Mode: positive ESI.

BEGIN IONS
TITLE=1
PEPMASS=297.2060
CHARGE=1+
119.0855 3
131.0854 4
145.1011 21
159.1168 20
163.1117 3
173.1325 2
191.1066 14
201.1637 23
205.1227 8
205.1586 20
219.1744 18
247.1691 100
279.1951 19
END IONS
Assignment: Composition C17H29O4+; not identified further. (p = 1.00). Retention time: 9.1 min.
Peak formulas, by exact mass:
- 145.1011 C11H13+
- 159.1168 C12H15+
- 201.1637 C15H21+ loss of C2H8O4
- 205.1586 C14H21O+ loss of C3H8O3
- 219.1744 C15H23O+ loss of C2H6O3
- 247.1691 C16H23O2+ loss of CH6O2
- 279.1951 C17H27O3+ loss of H2O

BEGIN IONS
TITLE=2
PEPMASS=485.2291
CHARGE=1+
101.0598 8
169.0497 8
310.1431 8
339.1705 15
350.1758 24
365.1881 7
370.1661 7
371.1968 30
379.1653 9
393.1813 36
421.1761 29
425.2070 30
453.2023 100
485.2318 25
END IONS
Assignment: Composition C26H33N2O7+; not identified further. (p = 0.97). Retention time: 8.8 min.
Peak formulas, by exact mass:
- 101.0598 C5H9O2+
- 169.0497 C8H9O4+
- 310.1431 C19H20NO3+
- 339.1705 C20H23N2O3+
- 350.1758 C22H24NO3+
- 370.1661 C21H24NO5+
- 371.1968 C21H27N2O4+
- 379.1653 C22H23N2O4+
- 393.1813 C23H25N2O4+ loss of C3H8O3
- 421.1761 C24H25N2O5+ loss of C2H8O2
- 425.2070 C24H29N2O5+ loss of C2H4O2
- 453.2023 C25H29N2O6+ loss of CH4O
- 485.2318 precursor

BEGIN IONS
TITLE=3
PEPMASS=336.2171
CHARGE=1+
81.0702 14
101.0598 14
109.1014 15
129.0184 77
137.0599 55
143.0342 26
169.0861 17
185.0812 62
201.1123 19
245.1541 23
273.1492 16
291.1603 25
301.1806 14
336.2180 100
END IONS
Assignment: Composition C19H30NO4+; not identified further. (p = 0.98). Retention time: 8.1 min.
Peak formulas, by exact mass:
- 81.0702 C6H9+
- 101.0598 C5H9O2+
- 109.1014 C8H13+
- 129.0184 C5H5O4+
- 137.0599 C8H9O2+
- 143.0342 C6H7O4+
- 169.0861 C9H13O3+
- 185.0812 C9H13O4+
- 201.1123 C10H17O4+
- 245.1541 C16H21O2+ loss of C3H9NO2
- 273.1492 C17H21O3+ loss of C2H9NO
- 291.1603 C17H23O4+ loss of C2H7N
- 301.1806 C19H25O3+ loss of H2O + NH3
- 336.2180 precursor

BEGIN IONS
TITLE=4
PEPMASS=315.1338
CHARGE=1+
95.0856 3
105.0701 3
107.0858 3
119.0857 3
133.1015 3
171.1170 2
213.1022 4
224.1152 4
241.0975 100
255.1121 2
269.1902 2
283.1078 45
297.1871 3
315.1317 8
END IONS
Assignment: Ion C17H19N2O4+, likely [M+H]+ of C17H18N2O4; structure open. (p = 0.91). Retention time: 9.2 min.
Peak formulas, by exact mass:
- 213.1022 C13H13N2O+
- 241.0975 C14H13N2O2+ loss of C3H6O2
- 283.1078 C16H15N2O3+ loss of CH4O
- 315.1317 precursor

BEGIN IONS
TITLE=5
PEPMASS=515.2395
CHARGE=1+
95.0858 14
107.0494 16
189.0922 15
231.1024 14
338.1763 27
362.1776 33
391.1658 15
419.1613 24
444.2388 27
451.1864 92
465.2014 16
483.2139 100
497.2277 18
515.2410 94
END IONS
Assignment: Composition C27H35N2O8+; not identified further. (p = 0.97). Retention time: 7.6 min.
Peak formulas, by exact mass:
- 95.0858 C7H11+
- 107.0494 C7H7O+
- 189.0922 C12H13O2+
- 231.1024 C14H15O3+
- 338.1763 C21H24NO3+
- 362.1776 C26H22N2+•
- 419.1613 C24H23N2O5+ loss of C3H12O3
- 444.2388 C25H34NO6+ loss of C2HNO2
- 451.1864 C25H27N2O6+ loss of C2H8O2
- 465.2014 C26H29N2O6+ loss of CH6O2
- 483.2139 C26H31N2O7+ loss of CH4O
- 497.2277 C27H33N2O7+ loss of H2O
- 515.2410 precursor

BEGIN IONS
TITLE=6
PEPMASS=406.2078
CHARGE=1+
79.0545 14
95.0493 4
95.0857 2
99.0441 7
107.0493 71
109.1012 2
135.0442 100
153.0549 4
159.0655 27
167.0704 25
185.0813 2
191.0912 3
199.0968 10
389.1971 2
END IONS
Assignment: Ion C18H32NO9+, likely [M+NH4]+ of C18H28O9; structure open. (p = 0.96). Retention time: 8.9 min.
Peak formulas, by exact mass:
- 79.0545 C6H7+
- 95.0493 C6H7O+
- 99.0441 C5H7O2+
- 107.0493 C7H7O+
- 135.0442 C8H7O2+
- 159.0655 C7H11O4+
- 167.0704 C9H11O3+
- 199.0968 C10H15O4+

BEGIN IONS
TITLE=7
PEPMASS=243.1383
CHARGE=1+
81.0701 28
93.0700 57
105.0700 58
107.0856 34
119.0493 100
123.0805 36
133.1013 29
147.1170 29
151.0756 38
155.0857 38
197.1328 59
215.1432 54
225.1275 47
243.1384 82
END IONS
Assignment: Composition C16H19O2+; not identified further. (p = 1.00). Retention time: 7.7 min.
Peak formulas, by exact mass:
- 81.0701 C6H9+
- 93.0700 C7H9+
- 105.0700 C8H9+
- 107.0856 C8H11+
- 119.0493 C8H7O+
- 123.0805 C8H11O+
- 133.1013 C10H13+
- 147.1170 C11H15+ loss of C5H4O2
- 151.0756 C9H11O2+ loss of C7H8
- 155.0857 C12H11+ loss of C4H8O2
- 197.1328 C15H17+ loss of CH2O2
- 215.1432 C15H19O+ loss of CO
- 225.1275 C16H17O+ loss of H2O
- 243.1384 precursor

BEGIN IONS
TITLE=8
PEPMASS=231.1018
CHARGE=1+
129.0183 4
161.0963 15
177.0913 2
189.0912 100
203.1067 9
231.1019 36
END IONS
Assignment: Composition C14H15O3+; not identified further. (p = 1.00). Retention time: 9.0 min.
Peak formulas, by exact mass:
- 161.0963 C11H13O+ loss of C3H2O2
- 189.0912 C12H13O2+ loss of C2H2O
- 203.1067 C13H15O2+ loss of CO
- 231.1019 precursor

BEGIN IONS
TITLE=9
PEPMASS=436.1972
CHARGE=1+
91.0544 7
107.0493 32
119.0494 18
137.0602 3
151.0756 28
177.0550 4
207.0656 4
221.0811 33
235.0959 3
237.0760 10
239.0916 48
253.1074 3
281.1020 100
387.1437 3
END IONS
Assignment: Ion C22H30NO8+, likely [M+NH4]+ of C22H26O8; structure open. (p = 0.93). Retention time: 7.7 min.
Peak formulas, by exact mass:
- 91.0544 C7H7+
- 107.0493 C7H7O+
- 119.0494 C8H7O+
- 151.0756 C9H11O2+
- 221.0811 C12H13O4+
- 237.0760 C12H13O5+
- 239.0916 C12H15O5+
- 281.1020 C14H17O6+

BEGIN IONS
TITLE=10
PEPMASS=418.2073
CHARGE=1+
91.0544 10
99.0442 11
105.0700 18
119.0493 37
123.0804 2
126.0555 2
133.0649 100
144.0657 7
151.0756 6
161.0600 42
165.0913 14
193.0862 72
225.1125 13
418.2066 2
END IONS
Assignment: Composition C19H32NO9+; not identified further. (p = 0.98). Retention time: 8.5 min.
Peak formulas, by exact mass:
- 91.0544 C7H7+
- 99.0442 C5H7O2+
- 105.0700 C8H9+
- 119.0493 C8H7O+
- 133.0649 C9H9O+
- 151.0756 C9H11O2+
- 161.0600 C10H9O2+
- 165.0913 C10H13O2+
- 193.0862 C11H13O3+
- 225.1125 C12H17O4+
- 418.2066 precursor

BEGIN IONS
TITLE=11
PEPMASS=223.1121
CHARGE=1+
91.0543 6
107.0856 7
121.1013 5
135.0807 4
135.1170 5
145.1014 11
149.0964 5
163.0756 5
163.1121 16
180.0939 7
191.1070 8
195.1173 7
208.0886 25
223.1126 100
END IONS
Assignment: Composition C16H15O+; not identified further. (p = 0.97). Retention time: 8.1 min.
Peak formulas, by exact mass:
- 91.0543 C7H7+
- 107.0856 C8H11+
- 135.0807 C9H11O+ loss of C7H4
- 180.0939 C14H12+•
- 195.1173 C15H15+ loss of CO
- 208.0886 C15H12O+•
- 223.1126 precursor

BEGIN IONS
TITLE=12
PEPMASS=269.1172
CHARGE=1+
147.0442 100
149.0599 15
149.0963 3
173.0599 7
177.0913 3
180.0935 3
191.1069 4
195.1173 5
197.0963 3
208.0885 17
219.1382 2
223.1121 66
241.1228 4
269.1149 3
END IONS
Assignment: Composition C17H17O3+; not identified further. (p = 1.00). Retention time: 8.1 min.
Peak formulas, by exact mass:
- 147.0442 C9H7O2+
- 149.0599 C9H9O2+
- 173.0599 C11H9O2+ loss of C6H8O
- 195.1173 C15H15+ loss of C2H2O3
- 208.0885 C15H12O+•
- 223.1121 C16H15O+ loss of CH2O2
- 269.1149 precursor

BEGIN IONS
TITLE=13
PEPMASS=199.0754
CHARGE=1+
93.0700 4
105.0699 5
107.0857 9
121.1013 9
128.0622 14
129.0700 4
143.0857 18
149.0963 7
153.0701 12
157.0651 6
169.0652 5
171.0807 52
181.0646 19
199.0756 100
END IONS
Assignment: Composition C13H11O2+; not identified further. (p = 0.99). Retention time: 7.8 min.
Peak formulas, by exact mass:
- 128.0622 C10H8+•
- 129.0700 C10H9+ loss of C3H2O2
- 143.0857 C11H11+ loss of C2O2
- 153.0701 C12H9+ loss of CH2O2
- 157.0651 C11H9O+ loss of C2H2O
- 169.0652 C12H9O+ loss of CH2O
- 171.0807 C12H11O+ loss of CO
- 181.0646 C13H9O+ loss of H2O
- 199.0756 precursor

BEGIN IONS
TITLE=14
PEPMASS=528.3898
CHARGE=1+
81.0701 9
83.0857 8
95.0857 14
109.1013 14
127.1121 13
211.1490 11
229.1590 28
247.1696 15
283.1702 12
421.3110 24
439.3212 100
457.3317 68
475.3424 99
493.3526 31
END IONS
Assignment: Composition C29H54NO7+; not identified further. Likely class: Steroids and steroid derivatives. (p = 1.00). Retention time: 8.5 min.
Peak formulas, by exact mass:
- 81.0701 C6H9+
- 83.0857 C6H11+
- 95.0857 C7H11+
- 109.1013 C8H13+
- 127.1121 C8H15O+
- 211.1490 C16H19+
- 229.1590 C16H21O+
- 247.1696 C16H23O2+
- 283.1702 C19H23O2+
- 439.3212 C29H43O3+ loss of H11NO4
- 457.3317 C29H45O4+ loss of H9NO3
- 475.3424 C29H47O5+ loss of 2 H2O + NH3
- 493.3526 C29H49O6+ loss of H2O + NH3

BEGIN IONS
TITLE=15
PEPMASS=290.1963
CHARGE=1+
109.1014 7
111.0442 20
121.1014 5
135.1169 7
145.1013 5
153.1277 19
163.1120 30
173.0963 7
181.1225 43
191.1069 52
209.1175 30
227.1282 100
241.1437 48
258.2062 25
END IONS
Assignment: Composition C14H28NO5+; not identified further. (p = 1.00). Retention time: 9.1 min.
Peak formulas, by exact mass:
- 109.1014 C8H13+
- 111.0442 C6H7O2+
- 121.1014 C9H13+
- 135.1169 C10H15+
- 145.1013 C11H13+
- 153.1277 C10H17O+
- 163.1120 C11H15O+
- 173.0963 C12H13O+
- 181.1225 C11H17O2+
- 191.1069 C12H15O2+ loss of C2H13NO3
- 209.1175 C12H17O3+ loss of C2H11NO2
- 227.1282 C12H19O4+ loss of C2H9NO
- 241.1437 C13H21O4+ loss of CH7NO

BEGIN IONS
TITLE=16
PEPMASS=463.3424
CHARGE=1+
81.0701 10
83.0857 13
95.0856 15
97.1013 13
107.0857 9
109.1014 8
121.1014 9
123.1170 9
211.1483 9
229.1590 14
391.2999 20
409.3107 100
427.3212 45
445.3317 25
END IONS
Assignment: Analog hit: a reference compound | CC(CCC(=O)O)C1CCC2C3C(=O)C(O)C4CC(O)CCC4(C)C3CCC12C | [M+H]+ | delta +56.0626 | +C4H8. 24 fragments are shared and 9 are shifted. That gives C28H46O5 ([M+H]+). The scaffold is a hypothesis. Retention time: 9.2 min.
Peak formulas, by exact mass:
- 81.0701 C6H9+
- 95.0856 C7H11+
- 107.0857 C8H11+
- 109.1014 C8H13+
- 121.1014 C9H13+
- 211.1483 C16H19+
- 229.1590 C16H21O+
- 391.2999 C28H39O+ loss of H8O4
- 409.3107 C28H41O2+ loss of 3 H2O
- 427.3212 C28H43O3+ loss of 2 H2O
- 445.3317 C28H45O4+ loss of H2O

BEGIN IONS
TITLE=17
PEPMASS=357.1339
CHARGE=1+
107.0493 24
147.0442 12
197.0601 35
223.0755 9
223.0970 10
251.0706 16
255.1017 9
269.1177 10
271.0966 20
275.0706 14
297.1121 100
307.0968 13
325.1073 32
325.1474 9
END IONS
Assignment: Best ion formula, uncertain: C20H21O6+. (p = 0.80). Retention time: 8.6 min.
Peak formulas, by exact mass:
- 107.0493 C7H7O+
- 147.0442 C9H7O2+
- 197.0601 C13H9O2+
- 223.0755 C15H11O2+
- 223.0970 C12H15O4+
- 251.0706 C16H11O3+
- 255.1017 C16H15O3+
- 269.1177 C17H17O3+ loss of C3H4O3
- 271.0966 C16H15O4+ loss of C4H6O2
- 275.0706 C18H11O3+ loss of C2H10O3
- 297.1121 C18H17O4+ loss of C2H4O2
- 307.0968 C19H15O4+ loss of CH6O2
- 325.1073 C19H17O5+ loss of CH4O

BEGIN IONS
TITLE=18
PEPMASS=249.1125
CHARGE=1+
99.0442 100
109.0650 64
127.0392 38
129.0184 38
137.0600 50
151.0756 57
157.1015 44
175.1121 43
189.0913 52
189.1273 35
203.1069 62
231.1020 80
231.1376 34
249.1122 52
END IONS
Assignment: Composition C14H17O4+; not identified further. (p = 1.00). Retention time: 7.9 min.
Peak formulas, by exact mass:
- 99.0442 C5H7O2+
- 109.0650 C7H9O+
- 127.0392 C6H7O3+
- 129.0184 C5H5O4+
- 137.0600 C8H9O2+
- 151.0756 C9H11O2+ loss of C5H6O2
- 157.1015 C12H13+ loss of C2H4O4
- 175.1121 C12H15O+ loss of C2H2O3
- 189.0913 C12H13O2+ loss of C2H4O2
- 203.1069 C13H15O2+ loss of CH2O2
- 231.1020 C14H15O3+ loss of H2O
- 249.1122 precursor

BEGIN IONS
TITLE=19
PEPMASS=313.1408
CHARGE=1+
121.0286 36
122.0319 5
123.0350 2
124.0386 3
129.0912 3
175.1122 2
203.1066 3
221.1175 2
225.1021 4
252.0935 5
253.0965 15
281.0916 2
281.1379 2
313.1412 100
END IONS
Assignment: Composition C17H22NaO4+; not identified further. This ion alone may not settle the call. (p = 0.95). Retention time: 8.1 min.
Peak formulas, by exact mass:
- 121.0286 C7H5O2+
- 129.0912 C7H13O2+
- 175.1122 C12H15O+
- 203.1066 C13H15O2+
- 221.1175 C13H17O3+ loss of C4H5NaO
- 313.1412 precursor

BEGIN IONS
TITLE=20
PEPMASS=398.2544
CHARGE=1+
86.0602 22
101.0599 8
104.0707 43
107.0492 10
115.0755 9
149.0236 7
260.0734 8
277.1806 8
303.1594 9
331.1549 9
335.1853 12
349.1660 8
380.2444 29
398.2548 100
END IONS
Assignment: Composition C21H36NO6+; not identified further. (p = 0.99). Retention time: 8.0 min.
Peak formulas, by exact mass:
- 86.0602 C4H8NO+
- 101.0599 C5H9O2+
- 104.0707 C4H10NO2+
- 107.0492 C7H7O+
- 115.0755 C6H11O2+
- 149.0236 C8H5O3+
- 277.1806 C17H25O3+
- 303.1594 C18H23O4+ loss of C3H13NO2
- 335.1853 C19H27O5+ loss of C2H9NO
- 380.2444 C21H34NO5+ loss of H2O
- 398.2548 precursor

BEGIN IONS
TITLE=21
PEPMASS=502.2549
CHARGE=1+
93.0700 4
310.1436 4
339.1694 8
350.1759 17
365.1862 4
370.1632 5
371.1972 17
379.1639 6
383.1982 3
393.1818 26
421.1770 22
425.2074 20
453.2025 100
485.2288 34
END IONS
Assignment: Composition C26H36N3O7+; not identified further. (p = 0.99). Retention time: 8.8 min.
Peak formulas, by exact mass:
- 93.0700 C7H9+
- 310.1436 C19H20NO3+
- 339.1694 C20H23N2O3+
- 350.1759 C22H24NO3+
- 371.1972 C21H27N2O4+
- 393.1818 C23H25N2O4+
- 421.1770 C24H25N2O5+ loss of C2H11NO2
- 425.2074 C24H29N2O5+ loss of C2H7NO2
- 453.2025 C25H29N2O6+ loss of CH7NO
- 485.2288 C26H33N2O7+ loss of NH3

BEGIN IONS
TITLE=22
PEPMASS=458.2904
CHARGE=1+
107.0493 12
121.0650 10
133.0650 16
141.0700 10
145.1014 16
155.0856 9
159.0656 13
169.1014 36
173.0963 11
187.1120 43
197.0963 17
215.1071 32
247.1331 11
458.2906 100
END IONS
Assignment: Composition C27H40NO5+; not identified further. (p = 0.98). Retention time: 8.9 min.
Chance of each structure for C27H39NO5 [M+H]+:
- CC1=CC2CC(C)CCC2C(C)(C(=O)C2=C(O)C(CO)N(C)C2=O)C1C=CC=CCC(C)O 0.19
- other 0.81
Peak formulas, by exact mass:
- 107.0493 C7H7O+
- 121.0650 C8H9O+
- 133.0650 C9H9O+
- 141.0700 C11H9+
- 145.1014 C11H13+
- 155.0856 C12H11+
- 159.0656 C7H11O4+
- 169.1014 C13H13+
- 173.0963 C12H13O+
- 187.1120 C13H15O+
- 197.0963 C14H13O+
- 215.1071 C14H15O2+
- 247.1331 C15H19O3+
- 458.2906 precursor

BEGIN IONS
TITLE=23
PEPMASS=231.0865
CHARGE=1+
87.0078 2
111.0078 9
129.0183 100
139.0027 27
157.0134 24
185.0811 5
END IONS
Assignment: Composition C10H15O6+; not identified further. Likely class: Carboxylic acids and derivatives. (p = 1.00). Retention time: 8.6 min.
Peak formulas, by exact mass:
- 111.0078 C5H3O3+
- 129.0183 C5H5O4+
- 157.0134 C6H5O5+ loss of C4H10O
- 185.0811 C9H13O4+ loss of CH2O2

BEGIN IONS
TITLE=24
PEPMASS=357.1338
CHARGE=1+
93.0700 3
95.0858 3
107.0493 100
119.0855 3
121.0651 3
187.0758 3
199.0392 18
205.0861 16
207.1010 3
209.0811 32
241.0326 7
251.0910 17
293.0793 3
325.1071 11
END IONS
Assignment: Best ion formula, uncertain: C20H21O6+. (p = 0.79). Retention time: 7.7 min.
Peak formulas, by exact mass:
- 107.0493 C7H7O+
- 199.0392 C12H7O3+
- 205.0861 C12H13O3+
- 209.0811 C11H13O4+
- 251.0910 C13H15O5+
- 325.1071 C19H17O5+ loss of CH4O

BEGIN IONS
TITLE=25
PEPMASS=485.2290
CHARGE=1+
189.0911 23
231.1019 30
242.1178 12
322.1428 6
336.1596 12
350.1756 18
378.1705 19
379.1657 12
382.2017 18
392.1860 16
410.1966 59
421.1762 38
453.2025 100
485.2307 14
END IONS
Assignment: Composition C26H33N2O7+; not identified further. (p = 0.94). Retention time: 8.1 min.
Peak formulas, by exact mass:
- 189.0911 C12H13O2+
- 231.1019 C14H15O3+
- 242.1178 C15H16NO2+
- 322.1428 C20H20NO3+
- 336.1596 C21H22NO3+
- 350.1756 C22H24NO3+
- 378.1705 C23H24NO4+
- 379.1657 C22H23N2O4+
- 382.2017 C23H28NO4+
- 392.1860 C24H26NO4+ loss of C2H7NO3
- 410.1966 C24H28NO5+ loss of C2H5NO2
- 421.1762 C24H25N2O5+ loss of C2H8O2
- 453.2025 C25H29N2O6+ loss of CH4O
- 485.2307 precursor

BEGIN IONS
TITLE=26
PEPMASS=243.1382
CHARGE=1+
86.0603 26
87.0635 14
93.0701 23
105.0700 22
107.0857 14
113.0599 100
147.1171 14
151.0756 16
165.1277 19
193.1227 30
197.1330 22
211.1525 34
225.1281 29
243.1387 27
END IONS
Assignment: Composition C16H19O2+; not identified further. (p = 1.00). Retention time: 8.4 min.
Peak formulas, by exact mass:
- 93.0701 C7H9+
- 105.0700 C8H9+
- 107.0857 C8H11+
- 113.0599 C6H9O2+
- 147.1171 C11H15+ loss of C5H4O2
- 151.0756 C9H11O2+ loss of C7H8
- 193.1227 C12H17O2+ loss of C4H2
- 197.1330 C15H17+ loss of CH2O2
- 225.1281 C16H17O+ loss of H2O
- 243.1387 precursor

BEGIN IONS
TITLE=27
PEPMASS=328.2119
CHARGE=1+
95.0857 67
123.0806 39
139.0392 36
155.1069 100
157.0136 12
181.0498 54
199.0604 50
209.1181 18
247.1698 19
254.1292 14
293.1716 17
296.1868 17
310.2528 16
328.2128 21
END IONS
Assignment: Ion C17H30NO5+, likely [M+NH4]+ of C17H26O5; structure open. (p = 0.98). Retention time: 9.2 min.
Peak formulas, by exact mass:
- 95.0857 C7H11+
- 123.0806 C8H11O+
- 139.0392 C7H7O3+
- 155.1069 C9H15O2+
- 157.0136 C6H5O5+
- 199.0604 C9H11O5+
- 209.1181 C12H17O3+
- 247.1698 C16H23O2+ loss of CH7NO3
- 296.1868 C16H26NO4+ loss of CH4O
- 328.2128 precursor

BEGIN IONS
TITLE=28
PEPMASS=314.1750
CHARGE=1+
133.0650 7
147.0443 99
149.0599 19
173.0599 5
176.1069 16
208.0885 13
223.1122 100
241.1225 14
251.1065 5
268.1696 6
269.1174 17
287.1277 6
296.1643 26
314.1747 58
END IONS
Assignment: Composition C19H24NO3+; not identified further. (p = 0.99). Retention time: 8.8 min.
Peak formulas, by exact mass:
- 133.0650 C9H9O+
- 147.0443 C9H7O2+
- 149.0599 C9H9O2+
- 173.0599 C11H9O2+
- 176.1069 C11H14NO+
- 208.0885 C15H12O+•
- 223.1122 C16H15O+ loss of C3H9NO2
- 241.1225 C16H17O2+ loss of C3H7NO
- 251.1065 C17H15O2+ loss of C2H9NO
- 268.1696 C18H22NO+ loss of CH2O2
- 269.1174 C17H17O3+ loss of C2H7N
- 296.1643 C19H22NO2+ loss of H2O
- 314.1747 precursor

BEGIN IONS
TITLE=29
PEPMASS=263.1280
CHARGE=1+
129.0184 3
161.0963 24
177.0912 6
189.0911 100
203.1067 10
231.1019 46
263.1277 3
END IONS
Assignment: Composition C15H19O4+; not identified further. (p = 1.00). Retention time: 9.0 min.
Peak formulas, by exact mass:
- 161.0963 C11H13O+
- 177.0912 C11H13O2+ loss of C4H6O2
- 189.0911 C12H13O2+ loss of C3H6O2
- 203.1067 C13H15O2+ loss of C2H4O2
- 231.1019 C14H15O3+ loss of CH4O
- 263.1277 precursor

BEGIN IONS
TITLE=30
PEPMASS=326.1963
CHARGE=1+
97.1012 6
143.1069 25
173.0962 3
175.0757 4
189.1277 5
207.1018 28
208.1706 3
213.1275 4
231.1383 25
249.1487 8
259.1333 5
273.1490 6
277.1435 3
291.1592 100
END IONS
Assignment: Composition C17H28NO5+; not identified further. (p = 1.00). Retention time: 9.2 min.
Peak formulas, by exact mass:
- 97.1012 C7H13+
- 143.1069 C8H15O2+
- 189.1277 C13H17O+
- 207.1018 C12H15O3+
- 231.1383 C15H19O2+ loss of C2H9NO3
- 249.1487 C15H21O3+ loss of C2H7NO2
- 259.1333 C16H19O3+ loss of CH9NO2
- 273.1490 C17H21O3+ loss of 2 H2O + NH3
- 291.1592 C17H23O4+ loss of H2O + NH3

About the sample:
Source given for the study: environmental samples
Instrument: Q Exactive
Preparation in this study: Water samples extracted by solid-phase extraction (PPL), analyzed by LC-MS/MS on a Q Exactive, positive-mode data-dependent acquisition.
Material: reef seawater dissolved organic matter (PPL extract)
Extract: solid-phase extraction (PPL)
Setting: coral reef, Moorea
Project: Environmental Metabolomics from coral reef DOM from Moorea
